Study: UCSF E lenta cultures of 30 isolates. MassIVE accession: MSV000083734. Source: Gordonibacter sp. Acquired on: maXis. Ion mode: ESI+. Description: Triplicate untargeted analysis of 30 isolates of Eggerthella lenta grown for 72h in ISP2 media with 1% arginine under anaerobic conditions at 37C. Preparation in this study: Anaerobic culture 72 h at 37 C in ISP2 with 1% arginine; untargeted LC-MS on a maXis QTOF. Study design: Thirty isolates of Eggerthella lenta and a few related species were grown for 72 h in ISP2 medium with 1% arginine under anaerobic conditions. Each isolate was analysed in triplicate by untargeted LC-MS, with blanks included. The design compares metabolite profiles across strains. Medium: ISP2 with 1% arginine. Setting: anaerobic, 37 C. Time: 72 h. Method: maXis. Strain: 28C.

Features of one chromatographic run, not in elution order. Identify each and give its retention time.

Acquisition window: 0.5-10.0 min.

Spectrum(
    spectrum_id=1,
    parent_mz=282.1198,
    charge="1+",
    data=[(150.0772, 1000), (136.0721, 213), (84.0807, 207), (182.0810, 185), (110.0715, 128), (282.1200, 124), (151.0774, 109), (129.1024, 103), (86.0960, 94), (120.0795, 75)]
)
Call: Composition C11H16N5O4+; not identified further. Likely class: Purine nucleosides. Retention 0.89 min.
Annotated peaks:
  84.0807 = C5H10N+
  86.0960 = C5H12N+
  110.0715 = C5H8N3+
  129.1024 = C6H13N2O+
  136.0721 = C3H10N3O3+
  150.0772 = C6H8N5+
  182.0810 = C9H12NO3+
  282.1200 = C11H16N5O4+ precursor

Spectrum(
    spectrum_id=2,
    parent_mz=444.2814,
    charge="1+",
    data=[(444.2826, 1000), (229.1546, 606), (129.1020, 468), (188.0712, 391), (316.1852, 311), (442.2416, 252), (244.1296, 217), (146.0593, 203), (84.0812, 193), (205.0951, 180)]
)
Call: Likely formula C20H37N5O6 ([M+H]+, ion C20H38N5O6+). Retention 1.48 min.
Annotated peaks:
  84.0812 = C5H10N+
  129.1020 = C6H13N2O+
  188.0712 = C11H10NO2+
  229.1546 = C11H21N2O3+
  244.1296 = C10H18N3O4+
  444.2826 = C20H38N5O6+ precursor

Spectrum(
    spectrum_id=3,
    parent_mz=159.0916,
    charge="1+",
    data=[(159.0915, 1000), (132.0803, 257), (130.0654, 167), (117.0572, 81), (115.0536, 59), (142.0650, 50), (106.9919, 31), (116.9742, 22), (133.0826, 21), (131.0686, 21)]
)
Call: Likely formula C10H10N2 ([M+H]+, ion C10H11N2+). Likely class: Indoles and derivatives. Retention 1.35 min.
Possible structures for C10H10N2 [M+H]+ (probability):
  1,2,3,4-tetrahydropyrrolo[2,3-b]indole, c1ccc2c3c([nH]c2c1)NCC3, p=0.39
  3-(aziridin-2-yl)-1H-indole, c1ccc2c(C3CN3)c[nH]c2c1, p=0.10
  2-(1H-indol-3-yl)ethanimine, N=CCc1c[nH]c2ccccc12, p=0.06
  something else, p=0.45
Annotated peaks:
  115.0536 = C9H7+
  117.0572 = C8H7N+•
  130.0654 = C9H8N+
  132.0803 = C9H10N+
  142.0650 = C10H8N+
  159.0915 = C10H11N2+ precursor

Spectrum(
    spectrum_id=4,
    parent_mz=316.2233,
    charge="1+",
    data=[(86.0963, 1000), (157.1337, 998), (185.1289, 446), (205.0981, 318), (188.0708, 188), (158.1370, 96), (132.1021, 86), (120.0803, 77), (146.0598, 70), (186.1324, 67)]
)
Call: Likely formula C15H29N3O4 ([M+H]+, ion C15H30N3O4+). Retention 2.57 min.
Annotated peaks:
  86.0963 = C5H12N+
  120.0803 = C8H10N+
  132.1021 = C6H14NO2+
  146.0598 = C9H8NO+
  157.1337 = C8H17N2O+
  185.1289 = C9H17N2O2+

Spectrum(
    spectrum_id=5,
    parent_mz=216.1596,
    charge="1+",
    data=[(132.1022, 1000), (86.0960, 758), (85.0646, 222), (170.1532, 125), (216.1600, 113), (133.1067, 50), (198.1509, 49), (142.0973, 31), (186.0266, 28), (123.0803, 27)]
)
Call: Likely formula C11H21NO3 ([M+H]+, ion C11H22NO3+). Likely class: Carboxylic acids and derivatives. Retention 3.06 min.
Possible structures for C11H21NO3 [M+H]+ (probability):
  4-methyl-2-(3-methylbutanoylamino)pentanoic acid, CC(C)CC(=O)NC(CC(C)C)C(=O)O (in silico), p=0.05
  4-methyl-2-(2-methylbutanoylamino)pentanoic acid, CCC(C)C(=O)NC(CC(C)C)C(=O)O, p=0.05
  something else, p=0.90
Annotated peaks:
  85.0646 = C5H9O+
  86.0960 = C5H12N+
  132.1022 = C6H14NO2+
  170.1532 = C10H20NO+
  216.1600 = C11H22NO3+ precursor

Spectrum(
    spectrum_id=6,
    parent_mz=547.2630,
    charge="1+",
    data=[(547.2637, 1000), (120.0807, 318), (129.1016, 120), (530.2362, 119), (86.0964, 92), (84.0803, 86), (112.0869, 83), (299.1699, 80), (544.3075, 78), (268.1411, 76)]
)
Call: Likely formula C24H34N8O7 ([M+H]+, ion C24H35N8O7+). Likely class: Polypeptides. Retention 2.33 min.
Possible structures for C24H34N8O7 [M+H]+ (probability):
  N=C(N)NCCCC(NC(=O)C1CCC(=O)N1)C(=O)NC(Cc1ccccc1)C(=O)NC(CC(N)=O)C(=O)O (in silico), p=0.21
  something else, p=0.79
Annotated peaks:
  84.0803 = C5H10N+
  86.0964 = C5H12N+
  112.0869 = C5H10N3+
  120.0807 = C8H10N+
  129.1016 = C6H13N2O+
  530.2362 = C24H32N7O7+
  547.2637 = C24H35N8O7+ precursor

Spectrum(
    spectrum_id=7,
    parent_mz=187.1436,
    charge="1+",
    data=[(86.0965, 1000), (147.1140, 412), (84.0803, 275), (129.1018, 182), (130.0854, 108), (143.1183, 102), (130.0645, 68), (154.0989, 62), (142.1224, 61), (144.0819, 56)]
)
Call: Composition C9H19N2O2+; not identified further. Retention 0.67 min.
Annotated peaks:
  84.0803 = C5H10N+
  86.0965 = C5H12N+
  129.1018 = C6H13N2O+
  142.1224 = C8H16NO+
  143.1183 = C7H15N2O+
  147.1140 = C6H15N2O2+

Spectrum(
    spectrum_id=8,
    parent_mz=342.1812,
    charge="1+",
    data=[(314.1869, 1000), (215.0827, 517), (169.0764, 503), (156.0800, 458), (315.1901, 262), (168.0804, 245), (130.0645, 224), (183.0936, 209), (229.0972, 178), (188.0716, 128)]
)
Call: Likely formula C19H23N3O3 ([M+H]+, ion C19H24N3O3+). Retention 2.89 min.
Annotated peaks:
  130.0645 = C9H8N+
  168.0804 = C12H10N+
  169.0764 = C11H9N2+
  188.0716 = C11H10NO2+
  215.0827 = C12H11N2O2+
  229.0972 = C13H13N2O2+
  314.1869 = C18H24N3O2+

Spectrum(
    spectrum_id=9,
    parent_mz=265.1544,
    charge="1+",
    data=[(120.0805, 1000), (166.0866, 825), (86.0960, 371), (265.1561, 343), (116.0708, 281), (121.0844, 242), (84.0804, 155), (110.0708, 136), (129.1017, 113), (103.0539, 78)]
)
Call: Likely formula C14H20N2O3 ([M+H]+, ion C14H21N2O3+). Likely class: Carboxylic acids and derivatives. Retention 2.38 min.
Possible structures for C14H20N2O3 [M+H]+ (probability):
  Valylphenylalanine, CC(C)C(N)C(=O)NC(Cc1ccccc1)C(=O)O, p=0.30
  something else, p=0.70
Annotated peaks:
  84.0804 = C5H10N+
  86.0960 = C5H12N+
  103.0539 = C8H7+
  116.0708 = C5H10NO2+
  120.0805 = C8H10N+
  129.1017 = C6H13N2O+
  166.0866 = C9H12NO2+
  265.1561 = C14H21N2O3+ precursor

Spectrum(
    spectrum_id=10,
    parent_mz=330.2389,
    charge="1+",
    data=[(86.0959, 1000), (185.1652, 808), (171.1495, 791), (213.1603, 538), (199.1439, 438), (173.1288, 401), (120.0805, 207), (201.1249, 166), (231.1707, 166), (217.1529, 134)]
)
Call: Likely formula C16H31N3O4 ([M+H]+, ion C16H32N3O4+). Retention 2.55 min.
Possible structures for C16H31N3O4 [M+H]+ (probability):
  Leu-Val-Val, CC(C)CC(N)C(=O)NC(C(=O)NC(C(=O)O)C(C)C)C(C)C, p=0.08
  Ile-Val-Val, CCC(C)C(N)C(=O)NC(C(=O)NC(C(=O)O)C(C)C)C(C)C, p=0.04
  something else, p=0.88
Annotated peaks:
  86.0959 = C5H12N+
  120.0805 = C8H10N+
  171.1495 = C9H19N2O+
  173.1288 = C8H17N2O2+
  185.1652 = C10H21N2O+
  199.1439 = C10H19N2O2+
  201.1249 = C9H17N2O3+
  213.1603 = C11H21N2O2+
  231.1707 = C11H23N2O3+

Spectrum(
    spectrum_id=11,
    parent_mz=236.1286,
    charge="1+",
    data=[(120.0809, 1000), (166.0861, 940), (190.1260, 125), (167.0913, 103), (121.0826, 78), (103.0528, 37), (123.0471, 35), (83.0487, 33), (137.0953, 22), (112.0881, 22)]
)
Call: Putatively Phe-C4:0 (C13H17NO3, [M+H]+): CCCC(=O)NC(Cc1ccccc1)C(=O)O. Retention 2.99 min.
Annotated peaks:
  120.0809 = C8H10N+ phenylalanine immonium
  166.0861 = C9H12NO2+ from *NC(Cc1ccccc1)C(=O)O

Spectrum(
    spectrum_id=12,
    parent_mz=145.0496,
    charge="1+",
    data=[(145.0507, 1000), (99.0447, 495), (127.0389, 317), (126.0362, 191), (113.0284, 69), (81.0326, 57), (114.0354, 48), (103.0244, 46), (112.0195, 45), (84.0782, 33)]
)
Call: Composition C6H9O4+; not identified further. Retention 0.65 min.
Annotated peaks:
  99.0447 = C5H7O2+
  127.0389 = C6H7O3+
  145.0507 = C6H9O4+ precursor

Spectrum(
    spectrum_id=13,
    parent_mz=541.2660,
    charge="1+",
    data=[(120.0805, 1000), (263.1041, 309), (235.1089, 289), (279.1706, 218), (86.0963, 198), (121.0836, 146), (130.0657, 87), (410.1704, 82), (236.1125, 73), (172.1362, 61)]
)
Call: Likely formula C28H36N4O7 ([M+H]+, ion C28H37N4O7+). Likely class: Polypeptides. Retention 2.92 min.
Annotated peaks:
  86.0963 = C5H12N+
  120.0805 = C8H10N+
  130.0657 = C9H8N+
  235.1089 = C12H15N2O3+
  263.1041 = C13H15N2O4+
  279.1706 = C15H23N2O3+
  410.1704 = C22H24N3O5+

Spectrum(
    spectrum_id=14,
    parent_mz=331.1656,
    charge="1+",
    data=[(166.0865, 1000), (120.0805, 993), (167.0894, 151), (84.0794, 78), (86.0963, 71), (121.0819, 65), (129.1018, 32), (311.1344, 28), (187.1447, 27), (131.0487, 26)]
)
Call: Composition C18H23N2O4+; not identified further. Likely class: Carboxylic acids and derivatives. Retention 0.76 min.
Annotated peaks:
  86.0963 = C5H12N+
  120.0805 = C8H10N+
  166.0865 = C9H12NO2+

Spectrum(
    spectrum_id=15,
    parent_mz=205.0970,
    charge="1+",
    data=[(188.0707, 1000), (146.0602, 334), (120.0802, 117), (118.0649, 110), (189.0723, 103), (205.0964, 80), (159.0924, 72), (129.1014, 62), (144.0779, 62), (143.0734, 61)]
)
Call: [M+H]+ of C11H12N2O2. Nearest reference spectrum Tryptophan, NC(Cc1c[nH]c2ccccc12)C(=O)O; the fit is partial, so an isomer is as likely. The isomer O=C(O)CNCc1c[nH]c2ccccc12 fits about as well. Class: Indoles and derivatives. Retention 1.79 min.
Annotated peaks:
  118.0649 = C8H8N+
  146.0602 = C9H8NO+
  159.0924 = C10H11N2+
  188.0707 = C11H10NO2+
  205.0964 = C11H13N2O2+ precursor

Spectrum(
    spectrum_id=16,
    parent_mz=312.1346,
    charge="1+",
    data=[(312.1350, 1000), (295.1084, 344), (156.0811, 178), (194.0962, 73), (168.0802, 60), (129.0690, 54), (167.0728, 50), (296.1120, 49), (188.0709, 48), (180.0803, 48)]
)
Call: Composition C17H18N3O3+; not identified further. Retention 2.96 min.
Annotated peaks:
  156.0811 = C11H10N+
  167.0728 = C12H9N+•
  168.0802 = C12H10N+
  180.0803 = C13H10N+
  188.0709 = C11H10NO2+
  194.0962 = C14H12N+
  295.1084 = C17H15N2O3+
  312.1350 = C17H18N3O3+ precursor

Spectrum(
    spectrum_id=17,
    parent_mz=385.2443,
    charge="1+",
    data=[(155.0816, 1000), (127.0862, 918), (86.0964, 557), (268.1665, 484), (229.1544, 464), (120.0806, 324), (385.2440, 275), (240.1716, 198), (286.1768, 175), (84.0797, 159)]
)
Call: Likely formula C18H32N4O5 ([M+H]+, ion C18H33N4O5+). Likely class: Polypeptides. Retention 2.50 min.
Annotated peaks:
  86.0964 = C5H12N+
  120.0806 = C8H10N+
  127.0862 = C6H11N2O+
  155.0816 = C7H11N2O2+
  229.1544 = C11H21N2O3+
  240.1716 = C12H22N3O2+
  268.1665 = C13H22N3O3+
  286.1768 = C13H24N3O4+
  385.2440 = C18H33N4O5+ precursor

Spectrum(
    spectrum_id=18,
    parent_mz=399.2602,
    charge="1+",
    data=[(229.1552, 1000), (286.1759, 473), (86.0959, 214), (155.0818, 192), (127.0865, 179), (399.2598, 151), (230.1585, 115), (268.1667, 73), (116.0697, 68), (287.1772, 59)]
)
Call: Likely formula C19H34N4O5 ([M+H]+, ion C19H35N4O5+). Likely class: Polypeptides. Retention 2.61 min.
Annotated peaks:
  86.0959 = C5H12N+
  127.0865 = C6H11N2O+
  155.0818 = C7H11N2O2+
  229.1552 = C11H21N2O3+
  268.1667 = C13H22N3O3+
  286.1759 = C13H24N3O4+
  399.2598 = C19H35N4O5+ precursor

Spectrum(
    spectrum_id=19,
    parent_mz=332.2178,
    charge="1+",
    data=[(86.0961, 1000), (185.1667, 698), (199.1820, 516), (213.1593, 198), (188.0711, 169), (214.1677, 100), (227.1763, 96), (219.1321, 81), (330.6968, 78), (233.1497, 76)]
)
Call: Likely formula C15H29N3O5 ([M+H]+, ion C15H30N3O5+). Retention 1.43 min.
Annotated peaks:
  86.0961 = C5H12N+
  199.1820 = C11H23N2O+
  213.1593 = C11H21N2O2+
  227.1763 = C12H23N2O2+
  233.1497 = C10H21N2O4+

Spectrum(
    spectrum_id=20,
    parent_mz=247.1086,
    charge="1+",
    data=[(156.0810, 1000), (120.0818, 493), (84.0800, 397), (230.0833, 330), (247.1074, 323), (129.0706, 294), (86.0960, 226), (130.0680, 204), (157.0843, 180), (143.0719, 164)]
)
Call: Likely formula C13H14N2O3 ([M+H]+, ion C13H15N2O3+). Retention 2.14 min.
Possible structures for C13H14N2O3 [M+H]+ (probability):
  O=C(O)C1Cc2c([nH]c3ccccc23)C(CO)N1, p=0.50
  O=C(O)C1Cc2c([nH]c3ccccc23)CN1CO, p=0.04
  N-Acetyltryptophan, CC(=O)NC(Cc1c[nH]c2ccccc12)C(=O)O, p=0.03
  something else, p=0.43
Annotated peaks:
  84.0800 = C5H10N+
  120.0818 = C8H10N+
  129.0706 = C10H9+
  156.0810 = C11H10N+
  247.1074 = C13H15N2O3+ precursor

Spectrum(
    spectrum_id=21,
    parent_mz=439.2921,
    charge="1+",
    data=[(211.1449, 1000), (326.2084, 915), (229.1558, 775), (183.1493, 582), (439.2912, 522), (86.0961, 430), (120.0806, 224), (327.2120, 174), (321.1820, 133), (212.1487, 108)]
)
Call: Likely formula C22H38N4O5 ([M+H]+, ion C22H39N4O5+). Likely class: Polypeptides. Retention 2.68 min.
Possible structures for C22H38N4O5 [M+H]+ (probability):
  CC(C)CC(N)C(=O)N1CCCC1C(=O)N1CCCC1C(=O)NC(CC(C)C)C(=O)O, p=0.09
  CCC(C)C(N)C(=O)N1CCCC1C(=O)N1CCCC1C(=O)NC(CC(C)C)C(=O)O (in silico), p=0.07
  CCC(C)C(NC(=O)C1CCCN1C(=O)C1CCCN1C(=O)C(N)CC(C)C)C(=O)O (in silico), p=0.04
  CCC(C)C(N)C(=O)N1CCCC1C(=O)N1CCCC1C(=O)NC(C(=O)O)C(C)CC (in silico), p=0.04
  something else, p=0.76
Annotated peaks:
  86.0961 = C5H12N+
  120.0806 = C8H10N+
  183.1493 = C10H19N2O+
  211.1449 = C11H19N2O2+
  229.1558 = C11H21N2O3+
  321.1820 = C17H25N2O4+
  326.2084 = C16H28N3O4+
  439.2912 = C22H39N4O5+ precursor

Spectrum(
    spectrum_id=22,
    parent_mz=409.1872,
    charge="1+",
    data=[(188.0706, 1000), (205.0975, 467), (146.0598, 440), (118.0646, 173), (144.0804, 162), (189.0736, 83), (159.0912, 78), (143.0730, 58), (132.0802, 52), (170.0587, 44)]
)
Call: Composition C22H25N4O4+; not identified further. Likely class: Indoles and derivatives. Retention 1.29 min.
Possible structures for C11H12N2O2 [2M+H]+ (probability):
  Tryptophan, NC(Cc1c[nH]c2ccccc12)C(=O)O, p=0.30
  something else, p=0.70
Annotated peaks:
  118.0646 = C8H8N+
  132.0802 = C9H10N+
  144.0804 = C10H10N+
  146.0598 = C9H8NO+
  159.0912 = C10H11N2+
  188.0706 = C11H10NO2+
  205.0975 = C11H13N2O2+

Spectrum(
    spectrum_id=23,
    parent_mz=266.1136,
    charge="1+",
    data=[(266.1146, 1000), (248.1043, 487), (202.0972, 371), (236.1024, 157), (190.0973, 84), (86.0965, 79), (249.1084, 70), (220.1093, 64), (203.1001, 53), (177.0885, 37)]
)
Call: Likely formula C12H15N3O4 ([M+H]+, ion C12H16N3O4+). Retention 1.97 min.
Annotated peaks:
  86.0965 = C5H12N+
  177.0885 = C6H13N2O4+
  190.0973 = C10H12N3O+
  202.0972 = C11H12N3O+
  220.1093 = C11H14N3O2+
  236.1024 = C11H14N3O3+
  248.1043 = C12H14N3O3+
  266.1146 = C12H16N3O4+ precursor

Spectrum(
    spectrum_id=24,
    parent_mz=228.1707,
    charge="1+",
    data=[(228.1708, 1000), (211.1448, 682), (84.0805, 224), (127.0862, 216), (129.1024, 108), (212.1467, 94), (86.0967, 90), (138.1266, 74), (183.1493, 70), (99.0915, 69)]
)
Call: Likely formula C11H21N3O2 ([M+H]+, ion C11H22N3O2+). Retention 0.59 min.
Possible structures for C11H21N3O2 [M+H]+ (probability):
  CC(C)CC1NC(=O)C(CCCN)NC1=O (in silico), p=0.06
  3-(4-aminobutyl)-6-propan-2-ylpiperazine-2,5-dione, CC(C)C1NC(=O)C(CCCCN)NC1=O (in silico), p=0.04
  something else, p=0.90
Annotated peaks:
  84.0805 = C5H10N+
  86.0967 = C5H12N+
  99.0915 = C5H11N2+
  127.0862 = C6H11N2O+
  129.1024 = C6H13N2O+
  183.1493 = C10H19N2O+
  211.1448 = C11H19N2O2+
  228.1708 = C11H22N3O2+ precursor

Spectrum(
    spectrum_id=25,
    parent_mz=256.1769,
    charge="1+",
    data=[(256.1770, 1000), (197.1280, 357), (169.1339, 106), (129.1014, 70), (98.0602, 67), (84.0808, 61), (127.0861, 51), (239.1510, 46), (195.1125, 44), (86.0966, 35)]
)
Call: Likely formula C11H21N5O2 ([M+H]+, ion C11H22N5O2+). Likely class: Carboxylic acids and derivatives. Retention 0.78 min.
Possible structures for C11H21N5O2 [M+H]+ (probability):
  CC(C)C1NC(=O)C(CCCNC(=N)N)NC1=O (in silico), p=0.11
  something else, p=0.89
Annotated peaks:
  84.0808 = C5H10N+
  86.0966 = C5H12N+
  98.0602 = C5H8NO+
  127.0861 = C6H11N2O+
  169.1339 = C9H17N2O+
  195.1125 = C10H15N2O2+
  197.1280 = C10H17N2O2+
  239.1510 = C11H19N4O2+
  256.1770 = C11H22N5O2+ precursor

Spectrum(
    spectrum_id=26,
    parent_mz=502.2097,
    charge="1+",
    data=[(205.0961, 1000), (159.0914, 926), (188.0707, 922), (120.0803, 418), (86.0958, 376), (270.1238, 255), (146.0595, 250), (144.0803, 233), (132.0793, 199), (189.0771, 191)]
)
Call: Likely formula C27H27N5O5 ([M+H]+, ion C27H28N5O5+). Likely class: Carboxylic acids and derivatives. Retention 2.99 min.
Possible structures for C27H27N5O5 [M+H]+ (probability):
  O=C1CCC(C(=O)NC(Cc2c[nH]c3ccccc23)C(=O)NC(Cc2c[nH]c3ccccc23)C(=O)O)N1 (in silico), p=0.14
  something else, p=0.86
Annotated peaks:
  86.0958 = C5H12N+
  120.0803 = C8H10N+
  144.0803 = C10H10N+
  146.0595 = C9H8NO+
  159.0914 = C10H11N2+
  188.0707 = C11H10NO2+
  270.1238 = C15H16N3O2+

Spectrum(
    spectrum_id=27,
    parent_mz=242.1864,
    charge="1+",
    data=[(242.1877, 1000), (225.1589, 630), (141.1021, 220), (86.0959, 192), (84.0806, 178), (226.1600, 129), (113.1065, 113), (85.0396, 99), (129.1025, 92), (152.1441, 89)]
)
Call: Likely formula C12H23N3O2 ([M+H]+, ion C12H24N3O2+). Retention 0.81 min.
Possible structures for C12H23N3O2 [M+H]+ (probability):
  3-(4-aminobutyl)-6-(2-methylpropyl)piperazine-2,5-dione, CC(C)CC1NC(=O)C(CCCCN)NC1=O, p=0.40
  3-(4-aminobutyl)-6-[(2S)-butan-2-yl]piperazine-2,5-dione, CCC(C)C1NC(=O)C(CCCCN)NC1=O (in silico), p=0.10
  something else, p=0.50
Annotated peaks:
  84.0806 = C5H10N+
  85.0396 = C3H5N2O+
  86.0959 = C5H12N+
  113.1065 = C6H13N2+
  129.1025 = C6H13N2O+
  141.1021 = C7H13N2O+
  152.1441 = C10H18N+
  225.1589 = C12H21N2O2+
  242.1877 = C12H24N3O2+ precursor
